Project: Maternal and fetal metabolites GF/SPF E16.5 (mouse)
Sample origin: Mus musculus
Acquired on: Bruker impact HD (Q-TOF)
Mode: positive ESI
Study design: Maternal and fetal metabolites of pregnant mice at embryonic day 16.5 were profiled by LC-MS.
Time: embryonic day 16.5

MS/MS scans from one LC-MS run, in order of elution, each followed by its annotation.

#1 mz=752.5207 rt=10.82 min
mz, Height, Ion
86.0958, 0.03, 
124.9980, 0.11, 
146.9811, 0.17, C2H5NaO4P+
184.0720, 1.00, 
185.0765, 0.06, 
186.0824, 0.03, 
547.4820, 0.05, 
551.4990, 0.06, 
569.4522, 0.17, 
570.4534, 0.04, 
573.4906, 0.08, 
577.5284, 0.05, 
578.5286, 0.04, 
693.4495, 0.09, 
694.4532, 0.03, 
697.4748, 0.09, 
750.4881, 0.03, 
752.5198, 0.49, C40H76NNaO8P+ (precursor)
Call: Ion formula C40H76NNaO8P+; adduct and structure open. Likely class: Glycerophospholipids. (p = 0.98)

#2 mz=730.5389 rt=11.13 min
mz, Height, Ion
124.9986, 0.03, 
184.0725, 1.00, C5H15NO4P+
185.0755, 0.03, 
730.5373, 0.28, C40H77NO8P+ (precursor)
Call: Level 3: PC 32:2 | C40H76NO8P | [M+H]+.

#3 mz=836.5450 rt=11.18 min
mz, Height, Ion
95.0862, 0.03, 
119.0854, 0.03, 
184.0727, 0.24, 
341.3055, 0.06, 
342.3073, 0.03, 
385.2715, 0.03, 
398.2688, 0.05, C25H36NO3+
648.5114, 0.03, 
651.5362, 1.00, 
652.5386, 0.51, C39H75NO4P+
653.5487, 0.07, C43H73O4+
654.5485, 0.02, 
655.5564, 0.06, 
832.5845, 0.05, 
833.5848, 0.05, 
834.5072, 0.04, 
834.5880, 0.03, 
836.5442, 0.41, C46H79NO10P+ (precursor)
Call: [M+H]+ of PS 40:6, C46H78NO10P (rule-based lipid annotation).

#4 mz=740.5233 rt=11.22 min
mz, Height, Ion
85.0985, 0.02, 
131.0844, 0.02, 
184.0725, 0.06, C5H15NO4P+
185.0755, 0.02, 
203.1784, 0.05, C15H23+
239.2347, 0.04, 
282.2790, 0.03, 
287.2372, 0.02, 
313.2726, 0.18, C19H37O3+
314.2755, 0.04, 
330.2791, 0.08, C22H36NO+
599.5023, 1.00, C39H67O4+
600.5070, 0.42, 
601.5080, 0.09, 
740.5224, 0.69, C41H75NO8P+ (precursor)
Call: Ion formula C41H75NO8P+; adduct and structure open. Likely class: Glycerophospholipids. (p = 1.00)

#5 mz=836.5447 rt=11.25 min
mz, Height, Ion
124.9983, 0.02, 
131.0848, 0.03, 
184.0721, 0.21, 
185.0749, 0.03, 
341.3014, 0.06, 
354.2983, 0.03, 
385.2708, 0.04, 
398.2707, 0.03, 
647.5134, 0.03, 
648.5161, 0.02, 
651.5339, 1.00, C43H71O4+
652.5371, 0.43, 
653.5430, 0.09, 
655.5647, 0.05, C43H75O4+
832.5866, 0.04, 
833.5945, 0.06, 
834.5132, 0.03, 
836.5449, 0.31, C46H79NO10P+ (precursor)
Call: Fragments are those of a phosphatidylserine. Mass fits PS 40:6, C46H78NO10P, as [M+H]+.

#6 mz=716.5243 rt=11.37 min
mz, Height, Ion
121.1015, 0.03, 
137.1309, 0.03, 
184.0732, 0.20, C5H15NO4P+
247.2357, 0.02, 
265.2517, 0.04, C18H33O+
280.2624, 0.05, C18H34NO+
308.2926, 0.05, C20H38NO+
309.3075, 0.02, 
311.2582, 0.02, 
340.2896, 0.02, 
522.5973, 0.03, 
575.5021, 1.00, C37H67O4+
575.6539, 0.03, 
576.5077, 0.45, 
577.5078, 0.09, 
713.4864, 0.08, 
716.5239, 0.43, C39H75NO8P+ (precursor)
Call: Ion formula C39H75NO8P+; adduct and structure open. Likely class: Glycerophospholipids. (p = 1.00)

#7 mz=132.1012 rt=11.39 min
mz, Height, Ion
86.0674, 0.08, 
86.0957, 0.72, C5H12N+ (CH2O2 lost)
97.0097, 0.07, 
101.0151, 0.09, 
110.0143, 0.06, 
112.0176, 0.09, 
120.0258, 0.25, 
121.9658, 0.11, 
132.1014, 1.00, C6H14NO2+ (precursor)
Call: C6H14NO2+; most likely C6H13NO2 as [M+H]+. No structure assigned. Likely class: Carboxylic acids and derivatives. (p = 0.94).
Possible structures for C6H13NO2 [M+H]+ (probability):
- Leucine, CC(C)CC(N)C(=O)O, p=0.09
- Isoleucine, CCC(C)C(N)C(=O)O, p=0.04
- other, p=0.87

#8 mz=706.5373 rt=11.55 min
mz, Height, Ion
124.9986, 0.04, 
184.0730, 1.00, C5H15NO4P+
185.0759, 0.06, 
704.5196, 0.03, 
704.5754, 0.02, 
706.5402, 0.26, C38H77NO8P+ (precursor)
Call: [M+H]+ of PC 30:0, C38H76NO8P (rule-based lipid annotation).

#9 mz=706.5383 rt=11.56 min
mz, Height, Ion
124.9989, 0.03, 
184.0724, 1.00, C5H15NO4P+
185.0742, 0.04, 
703.5775, 0.03, 
704.5195, 0.06, 
704.5705, 0.02, 
706.5394, 0.57, C38H77NO8P+ (precursor)
Call: Level 3: PC 30:0 | C38H76NO8P | [M+H]+.

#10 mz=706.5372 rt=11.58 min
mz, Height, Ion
86.0953, 0.02, 
124.9984, 0.04, 
184.0726, 1.00, C5H15NO4P+
185.0742, 0.06, 
704.5199, 0.03, 
706.5380, 0.65, C38H77NO8P+ (precursor)
Call: Fragments are those of a phosphatidylcholine. Mass fits PC 30:0, C38H76NO8P, as [M+H]+. Sum composition; the individual chains are not resolved.

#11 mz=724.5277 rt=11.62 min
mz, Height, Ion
146.9818, 0.16, 
171.1137, 0.11, 
175.1476, 0.11, C13H19+
184.0748, 0.19, C12H10NO+
203.1808, 0.13, 
266.2830, 0.18, C18H36N+
269.2262, 0.08, C20H29+
279.2659, 0.10, C19H35O+
361.2737, 1.00, C23H37O3+
362.2763, 0.48, 
364.2595, 0.59, C18H39NO4P+
365.2740, 0.13, 
484.2868, 0.15, 
523.4641, 0.10, 
545.4599, 0.09, 
583.5058, 0.49, C39H67O3+
584.5109, 0.16, 
724.5275, 1.00, C41H75NO7P+ (precursor)
Call: Ion formula C41H75NO7P+; adduct and structure open. Likely class: Glycerophospholipids. (p = 0.99)

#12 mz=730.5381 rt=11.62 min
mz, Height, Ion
124.9992, 0.03, 
146.9816, 0.06, 
184.0730, 1.00, C5H15NO4P+
185.0745, 0.05, 
523.4728, 0.02, 
545.4532, 0.06, C35H61O4+
546.4593, 0.02, 
669.4431, 0.04, 
728.5207, 0.24, 
730.5376, 0.29, C40H77NO8P+ (precursor)
Call: C40H77NO8P+; most likely C40H76NO8P as [M+H]+. No structure assigned. Likely class: Glycerophospholipids. (p = 0.96)

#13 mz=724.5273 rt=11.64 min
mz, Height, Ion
129.0560, 0.06, 
146.9800, 0.13, 
184.0725, 0.14, C5H15NO4P+
203.1761, 0.10, 
204.1823, 0.06, 
266.2801, 0.08, 
279.2689, 0.10, 
361.2750, 1.00, C26H35N+•
362.2767, 0.22, 
364.2596, 0.42, C18H39NO4P+
365.2658, 0.06, 
438.2968, 0.06, C21H45NO6P+
484.2817, 0.13, C25H43NO6P+
545.4522, 0.09, C35H61O4+
583.5082, 0.19, C39H67O3+
584.5090, 0.07, 
669.4501, 0.06, 
724.5260, 0.76, C41H75NO7P+ (precursor)
Call: Ion formula C41H75NO7P+; adduct and structure open. Likely class: Glycerophospholipids. (p = 0.99)

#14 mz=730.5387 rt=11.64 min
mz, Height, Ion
86.0963, 0.04, C5H12N+
124.9986, 0.07, C2H6O4P+
146.9820, 0.17, 
184.0728, 1.00, C5H15NO4P+
185.0777, 0.06, 
523.4712, 0.06, C33H63O4+
524.4764, 0.04, 
545.4560, 0.07, C35H61O4+
669.4448, 0.07, 
670.4493, 0.04, 
728.5197, 0.42, 
730.5354, 0.26, C40H77NO8P+ (precursor)
Call: C40H77NO8P+; most likely C40H76NO8P as [M+H]+. No structure assigned. Likely class: Glycerophospholipids. (p = 0.94)

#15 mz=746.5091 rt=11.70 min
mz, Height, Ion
164.0070, 0.17, 
184.0731, 1.00, C5H15NO4P+
279.2685, 0.15, C19H35O+
308.2941, 0.07, C20H38NO+
385.2787, 0.16, 
583.5154, 0.09, 
602.5173, 0.26, 
605.5042, 0.23, C38H70O3P+
605.5464, 0.67, 
606.5551, 0.36, C42H72NO+
609.5210, 0.17, C41H69O3+
703.4669, 0.30, C41H68O7P+ (C2H5N lost)
704.4684, 0.14, 
743.4121, 0.09, 
743.5533, 0.12, 
744.4982, 0.08, 
744.5565, 0.10, 
746.5120, 0.91, C43H73NO7P+ (precursor)
Call: Formula only (level 4): ion C43H73NO7P+; adduct uncertain.

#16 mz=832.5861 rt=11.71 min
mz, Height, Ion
109.1004, 0.04, 
124.9972, 0.06, 
146.9823, 0.11, 
184.0727, 1.00, C5H15NO4P+
185.0746, 0.05, 
229.1425, 0.06, C12H21O4+
267.2647, 0.05, 
305.9773, 0.06, 
341.3087, 0.04, 
647.5160, 0.05, 
651.5315, 0.62, 
652.5394, 0.17, 
770.4786, 0.03, 
828.5491, 0.05, 
829.4447, 0.06, 
829.5564, 0.06, 
830.5715, 0.10, 
832.5855, 0.30, C48H83NO8P+ (precursor)
Call: C48H83NO8P+; most likely C48H82NO8P as [M+H]+. No structure assigned. Likely class: Glycerophospholipids. (p = 0.97)

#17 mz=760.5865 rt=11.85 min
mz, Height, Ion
124.9993, 0.05, C2H6O4P+
184.0725, 1.00, C5H15NO4P+
185.0737, 0.06, 
757.5524, 0.03, 
758.5741, 0.03, 
760.5853, 0.37, C42H83NO8P+ (precursor)
Call: Lipid: PC 34:1 (C42H82NO8P, [M+H]+).

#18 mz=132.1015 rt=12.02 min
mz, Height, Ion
86.0963, 0.86, C5H12N+ (CH2O2 lost)
90.9769, 0.08, 
98.0054, 0.14, 
106.0159, 0.10, 
109.0152, 0.04, 
117.9611, 0.09, 
121.9564, 0.06, 
123.9670, 0.09, 
132.1014, 1.00, C6H14NO2+ (precursor)
Call: C6H14NO2+; most likely C6H13NO2 as [M+H]+. No structure assigned. Likely class: Carboxylic acids and derivatives. (p = 0.99).
Possible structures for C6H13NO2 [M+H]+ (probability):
- Isoleucine, CCC(C)C(N)C(=O)O, p=0.18
- Leucine, CC(C)CC(N)C(=O)O, p=0.05
- other, p=0.77

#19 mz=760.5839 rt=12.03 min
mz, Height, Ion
124.9986, 0.03, 
184.0724, 1.00, C5H15NO4P+
185.0756, 0.05, 
756.5443, 0.03, 
757.5531, 0.03, 
758.5698, 0.22, 
760.5845, 0.44, C42H83NO8P+ (precursor)
Call: Lipid: PC 34:1 (C42H82NO8P, [M+H]+).

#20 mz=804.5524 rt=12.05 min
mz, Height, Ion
124.9980, 0.04, 
146.9805, 0.03, 
184.0726, 1.00, C5H15NO4P+
185.0742, 0.03, 
621.4821, 0.05, 
622.4805, 0.03, 
745.4773, 0.04, C43H70O8P+ (C3H9N lost)
746.4913, 0.02, 
804.5561, 0.22, C46H79NO8P+ (precursor)
Call: Lipid PC 38:7 (C46H78NO8P, [M+H]+); chains and positions are not fixed. (p = 0.94)
